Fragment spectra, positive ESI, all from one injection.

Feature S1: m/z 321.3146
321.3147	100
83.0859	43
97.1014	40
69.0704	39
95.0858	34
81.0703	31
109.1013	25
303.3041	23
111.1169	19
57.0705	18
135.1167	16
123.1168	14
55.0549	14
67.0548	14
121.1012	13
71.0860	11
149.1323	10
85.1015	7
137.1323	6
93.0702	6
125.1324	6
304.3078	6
Composition C22H41O+; not identified further. RT 9.5 min.
Fragment ions: m/z 55.0549 C4H7+; m/z 57.0705 C4H9+; m/z 67.0548 C5H7+; m/z 69.0704 C5H9+; m/z 71.0860 C5H11+; m/z 81.0703 C6H9+; m/z 83.0859 C6H11+; m/z 85.1015 C6H13+; m/z 93.0702 C7H9+; m/z 95.0858 C7H11+; m/z 97.1014 C7H13+; m/z 109.1013 C8H13+; m/z 111.1169 C8H15+; m/z 121.1012 C9H13+; m/z 123.1168 C9H15+; m/z 125.1324 C9H17+; m/z 135.1167 C10H15+; m/z 137.1323 C10H17+; m/z 149.1323 C11H17+; m/z 303.3041 C22H39+ (loss of H2O); m/z 321.3147 C22H41O+ precursor

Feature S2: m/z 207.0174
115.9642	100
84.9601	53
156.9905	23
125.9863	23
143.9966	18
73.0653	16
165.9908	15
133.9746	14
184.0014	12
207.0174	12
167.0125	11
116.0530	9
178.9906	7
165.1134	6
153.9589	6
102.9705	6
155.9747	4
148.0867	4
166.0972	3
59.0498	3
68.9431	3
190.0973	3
Not annotated. RT 7.8 min.

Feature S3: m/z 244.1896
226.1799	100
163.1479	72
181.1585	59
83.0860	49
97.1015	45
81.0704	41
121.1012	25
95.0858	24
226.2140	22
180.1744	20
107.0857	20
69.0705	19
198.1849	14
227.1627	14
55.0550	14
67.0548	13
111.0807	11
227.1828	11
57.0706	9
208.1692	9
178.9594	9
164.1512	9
Composition C13H26NO3+; not identified further. Likely class: Fatty Acyls. RT 8.7 min.
Fragment ions: m/z 55.0550 C4H7+; m/z 57.0706 C4H9+; m/z 67.0548 C5H7+; m/z 69.0705 C5H9+; m/z 81.0704 C6H9+; m/z 83.0860 C6H11+; m/z 95.0858 C7H11+; m/z 97.1015 C7H13+; m/z 107.0857 C8H11+; m/z 111.0807 C7H11O+; m/z 121.1012 C9H13+; m/z 163.1479 C12H19+ (loss of CH7NO3); m/z 180.1744 C12H22N+ (loss of CH2O2 + H2O); m/z 181.1585 C12H21O+ (loss of CH5NO2); m/z 198.1849 C12H24NO+ (loss of CH2O2); m/z 208.1692 C13H22NO+ (loss of 2 H2O); m/z 226.1799 C13H24NO2+ (loss of H2O)

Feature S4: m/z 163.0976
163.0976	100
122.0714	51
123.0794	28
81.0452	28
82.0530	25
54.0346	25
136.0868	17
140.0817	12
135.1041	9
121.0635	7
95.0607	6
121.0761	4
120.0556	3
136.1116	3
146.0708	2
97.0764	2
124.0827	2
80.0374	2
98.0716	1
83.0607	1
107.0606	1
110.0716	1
Composition C8H11N4+; not identified further. RT 9.6 min.
Fragment ions: m/z 54.0346 C3H4N+; m/z 81.0452 C4H5N2+ (loss of C4H6N2); m/z 95.0607 C5H7N2+ (loss of C3H4N2); m/z 120.0556 C6H6N3+ (loss of C2H5N); m/z 121.0635 C6H7N3+•; m/z 121.0761 C7H9N2+ (loss of CH2N2); m/z 122.0714 C6H8N3+ (loss of C2H3N); m/z 123.0794 C6H9N3+•; m/z 136.0868 C7H10N3+ (loss of HCN); m/z 146.0708 C8H8N3+ (loss of NH3); m/z 163.0976 C8H11N4+ precursor

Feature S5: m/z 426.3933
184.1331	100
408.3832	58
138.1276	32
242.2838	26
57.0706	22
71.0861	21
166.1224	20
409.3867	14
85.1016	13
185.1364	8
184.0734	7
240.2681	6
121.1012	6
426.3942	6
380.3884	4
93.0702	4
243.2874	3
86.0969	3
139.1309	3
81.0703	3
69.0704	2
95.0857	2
C26H52NO3+; most likely C26H51NO3 as [M+H]+. No structure assigned. RT 8.9 min.
Chance of each structure for C26H51NO3 [M+H]+: 20% CCCCCCCCCCCCCCCCNC(=O)CCCCCCCCC(=O)O (in silico); 80% other
Fragment ions: m/z 57.0706 C4H9+; m/z 71.0861 C5H11+; m/z 85.1016 C6H13+; m/z 121.1012 C9H13+; m/z 138.1276 C9H16N+; m/z 166.1224 C10H16NO+; m/z 184.1331 C10H18NO2+; m/z 240.2681 C16H34N+; m/z 242.2838 C16H36N+; m/z 380.3884 C25H50NO+ (loss of CH2O2); m/z 408.3832 C26H50NO2+ (loss of H2O); m/z 426.3942 C26H52NO3+ precursor

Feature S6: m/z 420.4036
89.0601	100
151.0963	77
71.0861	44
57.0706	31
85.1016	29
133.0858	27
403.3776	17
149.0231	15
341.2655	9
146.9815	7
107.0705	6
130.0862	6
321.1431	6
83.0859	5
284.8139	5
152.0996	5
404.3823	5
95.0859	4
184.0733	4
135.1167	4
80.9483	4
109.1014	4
C24H54NO4+; most likely C24H50O4 as [M+NH4]+. No structure assigned. RT 9.6 min.
Chance of each structure for C24H50O4 [M+NH4]+: 46% 2-[2-(2-octadecoxyethoxy)ethoxy]ethanol, CCCCCCCCCCCCCCCCCCOCCOCCOCCO; 6% CC(C)CCCCCCCCCCCCCCCOCCOCCOCCO (in silico); 48% other
Fragment ions: m/z 57.0706 C4H9+; m/z 71.0861 C5H11+; m/z 83.0859 C6H11+; m/z 85.1016 C6H13+; m/z 95.0859 C7H11+; m/z 107.0705 C4H11O3+; m/z 135.1167 C10H15+; m/z 151.0963 C6H15O4+; m/z 403.3776 C24H51O4+ (loss of NH3)

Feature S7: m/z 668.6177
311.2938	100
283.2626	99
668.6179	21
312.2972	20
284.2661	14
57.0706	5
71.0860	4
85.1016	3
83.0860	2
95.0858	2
Tentative composition C41H82NO5+. RT 9.8 min.
Fragment ions: m/z 57.0706 C4H9+; m/z 283.2626 C18H35O2+; m/z 311.2938 C20H39O2+; m/z 668.6179 C41H82NO5+ precursor

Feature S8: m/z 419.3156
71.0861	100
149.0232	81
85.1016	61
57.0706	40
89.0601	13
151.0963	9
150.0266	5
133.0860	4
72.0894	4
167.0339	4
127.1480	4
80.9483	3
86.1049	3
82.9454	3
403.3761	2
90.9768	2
Level 4: C26H43O4+. RT 9.6 min.
Fragment ions: m/z 57.0706 C4H9+; m/z 71.0861 C5H11+; m/z 85.1016 C6H13+; m/z 149.0232 C8H5O3+; m/z 151.0963 C6H15O4+

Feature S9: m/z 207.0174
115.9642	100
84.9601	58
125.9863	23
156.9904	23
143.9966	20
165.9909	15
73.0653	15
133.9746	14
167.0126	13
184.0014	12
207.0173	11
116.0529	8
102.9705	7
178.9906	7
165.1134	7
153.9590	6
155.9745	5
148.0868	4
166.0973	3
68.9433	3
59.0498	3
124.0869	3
No confident match or formula. RT 7.7 min.

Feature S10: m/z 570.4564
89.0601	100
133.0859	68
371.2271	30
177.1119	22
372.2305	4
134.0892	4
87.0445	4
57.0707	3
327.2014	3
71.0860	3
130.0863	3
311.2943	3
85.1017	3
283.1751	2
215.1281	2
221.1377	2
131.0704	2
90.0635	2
C29H64NO9+; most likely C29H60O9 as [M+NH4]+. No structure assigned. RT 7.7 min.
Chance of each structure for C29H60O9 [M+NH4]+: 26% CCCCCCCCCCCC(C)OCCOCCOCCOCCOCCOCCOCCOCCO; 14% CCCCCCCCCCCCCOCCOCCOCCOCCOCCOCCOCCOCCO; 4% CCCCCCCCCCC(CC)OCCOCCOCCOCCOCCOCCOCCOCCO (in silico); 3% CCCCCCC(CCCCCC)OCCOCCOCCOCCOCCOCCOCCOCCO (in silico); 53% other
Fragment ions: m/z 89.0601 C4H9O2+; m/z 133.0859 C6H13O3+; m/z 177.1119 C8H17O4+; m/z 371.2271 C16H35O9+

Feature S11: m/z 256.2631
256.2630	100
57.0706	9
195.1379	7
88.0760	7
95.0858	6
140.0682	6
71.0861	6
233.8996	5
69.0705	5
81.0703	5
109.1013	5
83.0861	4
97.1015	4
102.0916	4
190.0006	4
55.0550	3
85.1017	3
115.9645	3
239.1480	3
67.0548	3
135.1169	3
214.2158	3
Composition C16H34NO+; not identified further. RT 8.2 min.
Fragment ions: m/z 55.0550 C4H7+; m/z 57.0706 C4H9+; m/z 67.0548 C5H7+; m/z 69.0705 C5H9+; m/z 71.0861 C5H11+; m/z 81.0703 C6H9+; m/z 83.0861 C6H11+; m/z 85.1017 C6H13+; m/z 88.0760 C4H10NO+; m/z 95.0858 C7H11+; m/z 97.1015 C7H13+; m/z 102.0916 C5H12NO+; m/z 109.1013 C8H13+; m/z 135.1169 C10H15+; m/z 256.2630 C16H34NO+ precursor

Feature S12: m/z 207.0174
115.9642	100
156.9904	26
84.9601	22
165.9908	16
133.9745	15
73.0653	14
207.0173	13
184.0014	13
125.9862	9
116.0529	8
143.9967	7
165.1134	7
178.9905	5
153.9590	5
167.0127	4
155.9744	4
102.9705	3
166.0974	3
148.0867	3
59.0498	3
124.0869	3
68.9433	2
Unknown. RT 8.1 min.

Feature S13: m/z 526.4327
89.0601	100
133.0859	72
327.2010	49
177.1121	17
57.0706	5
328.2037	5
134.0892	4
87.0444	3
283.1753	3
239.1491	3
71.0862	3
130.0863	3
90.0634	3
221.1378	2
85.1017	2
C27H60NO8+; most likely C27H56O8 as [M+NH4]+. No structure assigned. RT 7.8 min.
Chance of each structure for C27H56O8 [M+NH4]+: 19% CCCCCCCCCCCCCOCCOCCOCCOCCOCCOCCOCCO; 10% CCCCCCCCCCCC(C)OCCOCCOCCOCCOCCOCCOCCO (in silico); 71% other
Fragment ions: m/z 57.0706 C4H9+; m/z 327.2010 C14H31O8+

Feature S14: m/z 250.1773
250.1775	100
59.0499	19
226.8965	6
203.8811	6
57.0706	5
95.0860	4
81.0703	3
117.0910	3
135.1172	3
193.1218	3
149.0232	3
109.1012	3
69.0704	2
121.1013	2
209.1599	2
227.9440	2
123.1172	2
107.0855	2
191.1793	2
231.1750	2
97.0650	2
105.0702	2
Composition C13H25NNaO2+; not identified further. Another ion of the same compound would help confirm this. RT 7.2 min.
Fragment ions: m/z 57.0706 C4H9+; m/z 59.0499 C3H7O+; m/z 69.0704 C5H9+; m/z 81.0703 C6H9+; m/z 95.0860 C7H11+; m/z 97.0650 C6H9O+; m/z 105.0702 C8H9+; m/z 107.0855 C8H11+; m/z 109.1012 C8H13+; m/z 117.0910 C6H13O2+; m/z 121.1013 C9H13+; m/z 123.1172 C9H15+; m/z 135.1172 C10H15+; m/z 250.1775 C13H25NNaO2+ precursor

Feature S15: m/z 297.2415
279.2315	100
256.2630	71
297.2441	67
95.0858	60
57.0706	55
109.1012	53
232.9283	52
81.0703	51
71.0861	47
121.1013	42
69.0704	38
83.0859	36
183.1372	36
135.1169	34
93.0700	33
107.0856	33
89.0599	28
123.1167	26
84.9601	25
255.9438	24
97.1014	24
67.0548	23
Composition C18H33O3+; not identified further. RT 7.3 min.
Fragment ions: m/z 57.0706 C4H9+; m/z 67.0548 C5H7+; m/z 69.0704 C5H9+; m/z 71.0861 C5H11+; m/z 81.0703 C6H9+; m/z 83.0859 C6H11+; m/z 93.0700 C7H9+; m/z 95.0858 C7H11+; m/z 97.1014 C7H13+; m/z 107.0856 C8H11+; m/z 109.1012 C8H13+; m/z 121.1013 C9H13+; m/z 123.1167 C9H15+; m/z 135.1169 C10H15+; m/z 279.2315 C18H31O2+ (loss of H2O); m/z 297.2441 C18H33O3+ precursor

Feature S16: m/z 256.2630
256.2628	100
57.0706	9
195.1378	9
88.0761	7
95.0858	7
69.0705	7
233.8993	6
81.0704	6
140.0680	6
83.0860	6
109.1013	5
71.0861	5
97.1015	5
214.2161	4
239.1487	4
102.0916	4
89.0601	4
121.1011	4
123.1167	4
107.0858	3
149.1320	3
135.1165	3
Composition C16H34NO+; not identified further. RT 8.7 min.
Fragment ions: m/z 57.0706 C4H9+; m/z 69.0705 C5H9+; m/z 71.0861 C5H11+; m/z 81.0704 C6H9+; m/z 83.0860 C6H11+; m/z 88.0761 C4H10NO+; m/z 95.0858 C7H11+; m/z 97.1015 C7H13+; m/z 102.0916 C5H12NO+; m/z 107.0858 C8H11+; m/z 109.1013 C8H13+; m/z 121.1011 C9H13+; m/z 123.1167 C9H15+; m/z 135.1165 C10H15+; m/z 214.2161 C13H28NO+ (loss of C3H6); m/z 256.2628 C16H34NO+ precursor

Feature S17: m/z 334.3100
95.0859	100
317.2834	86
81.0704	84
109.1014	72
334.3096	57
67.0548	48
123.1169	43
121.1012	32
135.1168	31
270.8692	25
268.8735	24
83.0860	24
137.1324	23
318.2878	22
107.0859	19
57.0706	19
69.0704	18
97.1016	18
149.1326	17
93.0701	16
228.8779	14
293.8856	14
Composition C22H40NO+; not identified further. RT 8.7 min.
Fragment ions: m/z 57.0706 C4H9+; m/z 67.0548 C5H7+; m/z 69.0704 C5H9+; m/z 81.0704 C6H9+; m/z 83.0860 C6H11+; m/z 93.0701 C7H9+; m/z 95.0859 C7H11+; m/z 97.1016 C7H13+; m/z 107.0859 C8H11+; m/z 109.1014 C8H13+; m/z 121.1012 C9H13+; m/z 123.1169 C9H15+; m/z 135.1168 C10H15+; m/z 137.1324 C10H17+; m/z 149.1326 C11H17+; m/z 317.2834 C22H37O+ (loss of NH3); m/z 334.3096 C22H40NO+ precursor

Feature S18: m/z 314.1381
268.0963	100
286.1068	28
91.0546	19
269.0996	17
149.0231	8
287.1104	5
Composition C18H20NO4+; not identified further. RT 8.5 min.
Fragment ions: m/z 91.0546 C7H7+; m/z 149.0231 C8H5O3+; m/z 268.0963 C16H14NO3+ (loss of C2H6O); m/z 286.1068 C16H16NO4+ (loss of C2H4)

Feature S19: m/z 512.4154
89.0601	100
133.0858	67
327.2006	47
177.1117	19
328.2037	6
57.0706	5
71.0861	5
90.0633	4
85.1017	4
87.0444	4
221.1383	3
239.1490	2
C26H58NO8+; most likely C26H54O8 as [M+NH4]+. No structure assigned. Likely class: Organooxygen compounds. RT 7.4 min.
Chance of each structure for C26H54O8 [M+NH4]+: 30% Dodecylheptaglycol, CCCCCCCCCCCCOCCOCCOCCOCCOCCOCCOCCO; 5% CCCCCCCCCCC(C)OCCOCCOCCOCCOCCOCCOCCO (in silico); 65% other
Fragment ions: m/z 57.0706 C4H9+; m/z 71.0861 C5H11+; m/z 89.0601 C4H9O2+; m/z 133.0858 C6H13O3+; m/z 177.1117 C8H17O4+; m/z 327.2006 C14H31O8+

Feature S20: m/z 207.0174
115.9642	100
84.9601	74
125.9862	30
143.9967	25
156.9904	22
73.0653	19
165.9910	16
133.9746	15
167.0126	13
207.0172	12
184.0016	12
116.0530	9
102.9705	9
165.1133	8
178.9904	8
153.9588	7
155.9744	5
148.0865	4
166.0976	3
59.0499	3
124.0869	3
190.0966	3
Not annotated. RT 7.6 min.

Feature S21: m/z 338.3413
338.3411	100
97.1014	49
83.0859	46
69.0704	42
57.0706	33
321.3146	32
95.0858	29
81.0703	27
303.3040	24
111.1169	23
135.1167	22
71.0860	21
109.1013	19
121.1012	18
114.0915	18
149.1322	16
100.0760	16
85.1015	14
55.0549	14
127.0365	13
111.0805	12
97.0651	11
[M+H]+ of FA 22:1 amide, C22H43NO; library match, given at the level the spectrum supports. RT 8.0 min.
Fragment ions: m/z 55.0549 C4H7+; m/z 57.0706 C4H9+; m/z 69.0704 C5H9+; m/z 71.0860 C5H11+; m/z 81.0703 C6H9+; m/z 83.0859 C6H11+; m/z 85.1015 C6H13+; m/z 95.0858 C7H11+; m/z 97.0651 C6H9O+; m/z 97.1014 C7H13+; m/z 100.0760 C5H10NO+; m/z 109.1013 C8H13+; m/z 111.0805 C7H11O+; m/z 111.1169 C8H15+; m/z 114.0915 C6H12NO+; m/z 121.1012 C9H13+; m/z 135.1167 C10H15+; m/z 149.1322 C11H17+; m/z 303.3040 C22H39+ (loss of H2O + NH3); m/z 321.3146 C22H41O+ (loss of NH3); m/z 338.3411 C22H44NO+ precursor

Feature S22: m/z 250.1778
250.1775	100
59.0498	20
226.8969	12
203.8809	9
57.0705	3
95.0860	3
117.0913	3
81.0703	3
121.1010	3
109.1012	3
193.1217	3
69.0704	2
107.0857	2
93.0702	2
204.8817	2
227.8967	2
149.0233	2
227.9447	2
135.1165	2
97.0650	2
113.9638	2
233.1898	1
Composition C13H25NNaO2+; not identified further. Another ion of the same compound would help confirm this. RT 7.9 min.
Fragment ions: m/z 57.0705 C4H9+; m/z 59.0498 C3H7O+; m/z 69.0704 C5H9+; m/z 81.0703 C6H9+; m/z 93.0702 C7H9+; m/z 95.0860 C7H11+; m/z 97.0650 C6H9O+; m/z 107.0857 C8H11+; m/z 109.1012 C8H13+; m/z 117.0913 C6H13O2+; m/z 121.1010 C9H13+; m/z 135.1165 C10H15+; m/z 250.1775 C13H25NNaO2+ precursor

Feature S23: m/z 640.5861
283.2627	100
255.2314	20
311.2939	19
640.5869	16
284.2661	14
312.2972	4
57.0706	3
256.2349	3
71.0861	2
Tentative composition C39H78NO5+. RT 9.3 min.
Fragment ions: m/z 255.2314 C16H31O2+; m/z 283.2627 C18H35O2+; m/z 311.2939 C20H39O2+; m/z 640.5869 C39H78NO5+ precursor

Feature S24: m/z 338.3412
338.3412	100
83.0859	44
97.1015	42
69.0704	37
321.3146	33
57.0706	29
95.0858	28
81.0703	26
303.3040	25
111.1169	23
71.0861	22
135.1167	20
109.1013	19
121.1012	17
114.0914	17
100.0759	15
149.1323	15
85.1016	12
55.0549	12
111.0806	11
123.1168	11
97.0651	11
Lipid FA 22:1 amide (C22H43NO, [M+H]+), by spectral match. Double-bond position and branching are not determined. RT 8.7 min.
Fragment ions: m/z 55.0549 C4H7+; m/z 57.0706 C4H9+; m/z 69.0704 C5H9+; m/z 71.0861 C5H11+; m/z 81.0703 C6H9+; m/z 83.0859 C6H11+; m/z 85.1016 C6H13+; m/z 95.0858 C7H11+; m/z 97.0651 C6H9O+; m/z 97.1015 C7H13+; m/z 100.0759 C5H10NO+; m/z 109.1013 C8H13+; m/z 111.0806 C7H11O+; m/z 111.1169 C8H15+; m/z 114.0914 C6H12NO+; m/z 121.1012 C9H13+; m/z 123.1168 C9H15+; m/z 135.1167 C10H15+; m/z 149.1323 C11H17+; m/z 303.3040 C22H39+ (loss of H2O + NH3); m/z 321.3146 C22H41O+ (loss of NH3); m/z 338.3412 C22H44NO+ precursor

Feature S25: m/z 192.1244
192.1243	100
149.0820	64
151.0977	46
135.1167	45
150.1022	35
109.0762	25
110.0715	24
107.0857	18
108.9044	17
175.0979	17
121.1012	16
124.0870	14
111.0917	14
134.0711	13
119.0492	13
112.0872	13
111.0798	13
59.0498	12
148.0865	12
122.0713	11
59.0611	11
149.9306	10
Composition C9H14N5+; not identified further. RT 9.7 min.
Fragment ions: m/z 59.0611 C2H7N2+; m/z 109.0762 C6H9N2+ (loss of C3H5N3); m/z 110.0715 C5H8N3+ (loss of C4H6N2); m/z 111.0917 C6H11N2+ (loss of C3H3N3); m/z 112.0872 C5H10N3+ (loss of C4H4N2); m/z 122.0713 C6H8N3+ (loss of C3H6N2); m/z 124.0870 C6H10N3+ (loss of C3H4N2); m/z 134.0711 C7H8N3+ (loss of C2H6N2); m/z 148.0865 C8H10N3+ (loss of CH4N2); m/z 149.0820 C7H9N4+ (loss of C2H5N); m/z 150.1022 C8H12N3+ (loss of CH2N2); m/z 151.0977 C7H11N4+ (loss of C2H3N); m/z 175.0979 C9H11N4+ (loss of NH3); m/z 192.1243 C9H14N5+ precursor

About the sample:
Mass spectrometer: Q Exactive
Preparation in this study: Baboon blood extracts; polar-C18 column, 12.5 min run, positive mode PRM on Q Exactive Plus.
Run type: standard
Method: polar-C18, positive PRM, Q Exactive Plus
Study: Massive UTEP BB Pos PRM 04192019
